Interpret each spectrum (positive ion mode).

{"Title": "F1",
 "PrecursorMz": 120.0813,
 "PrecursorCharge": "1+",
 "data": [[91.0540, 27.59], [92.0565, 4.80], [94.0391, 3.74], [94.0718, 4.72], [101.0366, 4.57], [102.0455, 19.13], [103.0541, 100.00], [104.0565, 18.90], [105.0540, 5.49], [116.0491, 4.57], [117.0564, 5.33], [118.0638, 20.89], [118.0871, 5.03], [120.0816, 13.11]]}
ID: The ion is C8H10N+. Possibly formed in the source. RT 32 s.
Fragment ions: 91.0540 C7H7+ (loss of CH3N); 103.0541 C8H7+ (loss of NH3)

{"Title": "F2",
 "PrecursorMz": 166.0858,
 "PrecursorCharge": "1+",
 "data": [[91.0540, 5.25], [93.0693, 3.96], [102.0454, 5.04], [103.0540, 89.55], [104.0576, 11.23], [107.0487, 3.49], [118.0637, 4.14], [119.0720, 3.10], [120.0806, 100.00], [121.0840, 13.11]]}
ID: Putatively Phenylalanine (C9H11NO2, [M+H]+): NC(Cc1ccccc1)C(=O)O. RT 34 s.
Fragment ions: 91.0540 C7H7+ benzyl/tropylium; 93.0693 C7H9+ (*Cc1ccccc1); 103.0540 C8H7+ (loss of CH5NO2); 107.0487 C7H7O+ (loss of C2H5NO); 118.0637 C8H8N+ (loss of CH4O2)

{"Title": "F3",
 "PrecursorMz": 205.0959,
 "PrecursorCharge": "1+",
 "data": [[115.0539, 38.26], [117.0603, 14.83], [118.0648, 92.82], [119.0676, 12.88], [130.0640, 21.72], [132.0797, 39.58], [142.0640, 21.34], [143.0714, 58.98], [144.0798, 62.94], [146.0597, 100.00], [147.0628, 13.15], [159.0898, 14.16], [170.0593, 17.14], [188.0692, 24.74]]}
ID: [M+H]+ of Tryptophan (C11H12N2O2); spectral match. NC(Cc1c[nH]c2ccccc12)C(=O)O. RT 39 s.
Fragment ions: 115.0539 C9H7+ (loss of C2H6N2O2); 118.0648 C8H8N+ (*c1c[nH]c2ccccc12); 130.0640 C9H8N+ indolylmethyl (quinolinium); 132.0797 C9H10N+ (*Cc1c[nH]c2ccccc12); 142.0640 C10H8N+ (loss of CH5NO2); 144.0798 C10H10N+ (loss of CH3NO2); 146.0597 C9H8NO+ (loss of C2H5NO); 159.0898 C10H11N2+ tryptophan immonium; 170.0593 C11H8NO+ (loss of H2O + NH3); 188.0692 C11H10NO2+ (loss of NH3)

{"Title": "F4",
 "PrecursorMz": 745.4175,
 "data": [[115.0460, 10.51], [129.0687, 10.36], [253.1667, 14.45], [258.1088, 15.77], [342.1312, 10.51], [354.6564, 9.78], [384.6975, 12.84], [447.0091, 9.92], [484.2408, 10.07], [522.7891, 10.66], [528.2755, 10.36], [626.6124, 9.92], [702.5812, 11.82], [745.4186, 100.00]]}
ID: Unknown. RT 178 s.

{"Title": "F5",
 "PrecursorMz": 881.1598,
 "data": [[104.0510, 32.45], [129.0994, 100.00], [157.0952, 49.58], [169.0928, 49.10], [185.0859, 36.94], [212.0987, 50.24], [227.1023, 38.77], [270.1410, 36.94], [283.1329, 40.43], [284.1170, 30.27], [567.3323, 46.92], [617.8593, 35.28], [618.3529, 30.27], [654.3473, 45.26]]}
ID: No confident match or formula. RT 297 s.

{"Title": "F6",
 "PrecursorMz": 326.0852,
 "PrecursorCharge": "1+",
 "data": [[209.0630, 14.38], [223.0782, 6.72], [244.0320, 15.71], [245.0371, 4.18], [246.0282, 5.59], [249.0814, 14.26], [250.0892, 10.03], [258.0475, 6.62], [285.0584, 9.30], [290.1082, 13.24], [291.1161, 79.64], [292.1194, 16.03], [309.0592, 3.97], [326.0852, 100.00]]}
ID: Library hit: Midazolam; C18H13ClFN3; [M+H]+; Cc1ncc2n1-c1ccc(Cl)cc1C(c1ccccc1F)=NC2. RT 300 s.
Fragment ions: 244.0320 C14H8ClFN+ (loss of C4H6N2); 249.0814 C16H10FN2+ (loss of C2H4ClN); 258.0475 C15H10ClFN+ (loss of C3H4N2); 285.0584 C16H11ClFN2+ (loss of C2H3N); 290.1082 C18H13FN3+ (loss of HCl); 309.0592 C18H11ClFN2+ (loss of NH3); 326.0852 C18H14ClFN3+ precursor

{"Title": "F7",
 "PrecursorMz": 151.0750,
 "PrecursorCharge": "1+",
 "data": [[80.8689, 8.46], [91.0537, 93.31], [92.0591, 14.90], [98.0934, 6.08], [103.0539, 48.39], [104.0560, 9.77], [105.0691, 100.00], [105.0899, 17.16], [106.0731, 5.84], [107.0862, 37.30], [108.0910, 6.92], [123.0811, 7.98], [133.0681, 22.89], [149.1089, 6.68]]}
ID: C9H11O2+; most likely C9H10O2 as [M+H]+. No structure assigned. RT 338 s.
Structure candidates for C9H10O2 [M+H]+, most likely first: 3,5-dimethylbenzoic acid, Cc1cc(C)cc(C(=O)O)c1 (0.12); 3,4-Dimethylbenzoic acid, Cc1ccc(C(=O)O)cc1C (0.05); 2,4-dimethylbenzoic acid, Cc1ccc(C(=O)O)c(C)c1 (0.04); other (0.79)
Fragment ions: 91.0537 C7H7+ (loss of C2H4O2); 103.0539 C8H7+ (loss of CH4O2); 105.0691 C8H9+ (loss of CH2O2); 107.0862 C8H11+ (loss of CO2); 123.0811 C8H11O+ (loss of CO)

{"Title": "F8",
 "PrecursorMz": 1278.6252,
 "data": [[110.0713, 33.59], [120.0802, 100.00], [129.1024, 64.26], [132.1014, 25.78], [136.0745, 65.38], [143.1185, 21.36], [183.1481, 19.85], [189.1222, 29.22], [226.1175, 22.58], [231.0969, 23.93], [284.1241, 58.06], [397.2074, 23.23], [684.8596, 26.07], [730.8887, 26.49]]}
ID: Not annotated. RT 392 s.

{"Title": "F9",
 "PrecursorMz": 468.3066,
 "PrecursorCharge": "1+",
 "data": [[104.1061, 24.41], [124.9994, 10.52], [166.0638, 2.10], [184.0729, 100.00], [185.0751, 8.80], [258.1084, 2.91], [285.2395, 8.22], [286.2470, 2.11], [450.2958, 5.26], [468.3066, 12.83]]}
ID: LPC 14:0, C22H46NO7P, [M+H]+; lysophosphatidylcholine by its class-specific fragments. The spectrum gives chain length, not branching or attachment site. RT 476 s.
Fragment ions: 104.1061 C5H14NO+; 124.9994 C2H6O4P+; 184.0729 C5H15NO4P+; 285.2395 C17H33O3+; 450.2958 C22H45NO6P+ (loss of H2O); 468.3066 C22H47NO7P+ precursor

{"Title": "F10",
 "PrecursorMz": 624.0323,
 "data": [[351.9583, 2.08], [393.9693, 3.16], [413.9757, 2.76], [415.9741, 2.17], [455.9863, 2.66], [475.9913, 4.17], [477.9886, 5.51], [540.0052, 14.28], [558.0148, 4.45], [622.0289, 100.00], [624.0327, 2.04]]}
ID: No annotation. RT 487 s.

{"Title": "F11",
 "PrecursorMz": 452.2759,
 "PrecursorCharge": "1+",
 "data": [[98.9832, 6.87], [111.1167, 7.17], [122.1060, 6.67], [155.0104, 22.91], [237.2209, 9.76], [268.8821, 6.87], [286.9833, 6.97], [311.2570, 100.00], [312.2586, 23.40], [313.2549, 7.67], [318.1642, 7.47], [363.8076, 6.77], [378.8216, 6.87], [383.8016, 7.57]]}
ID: Fragments are those of a lysophosphatidylethanolamine. Mass fits LPE 16:1, C21H42NO7P, as [M+H]+. Double-bond position and branching are not determined. RT 491 s.
Fragment ions: 98.9832 H4O4P+; 111.1167 C8H15+; 155.0104 C3H8O5P+; 237.2209 C16H29O+; 311.2570 C19H35O3+; 318.1642 C11H29NO7P+

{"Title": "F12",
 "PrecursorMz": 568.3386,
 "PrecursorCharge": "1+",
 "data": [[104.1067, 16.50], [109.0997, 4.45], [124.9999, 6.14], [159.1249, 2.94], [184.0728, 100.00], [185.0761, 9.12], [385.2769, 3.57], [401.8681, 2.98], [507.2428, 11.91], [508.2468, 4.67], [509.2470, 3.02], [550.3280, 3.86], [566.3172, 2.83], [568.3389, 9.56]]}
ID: Level 3: LPC 22:6 | C30H50NO7P | [M+H]+. RT 515 s.
Fragment ions: 104.1067 C5H14NO+; 109.0997 C8H13+; 124.9999 C2H6O4P+; 184.0728 C5H15NO4P+; 568.3389 C30H51NO7P+ precursor

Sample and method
Organism or sample type: Homo sapiens
MS platform: maXis
Preparation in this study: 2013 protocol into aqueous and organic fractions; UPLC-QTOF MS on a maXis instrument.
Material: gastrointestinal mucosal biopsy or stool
Method: aqueous extract, maXis
Project: Human dataset
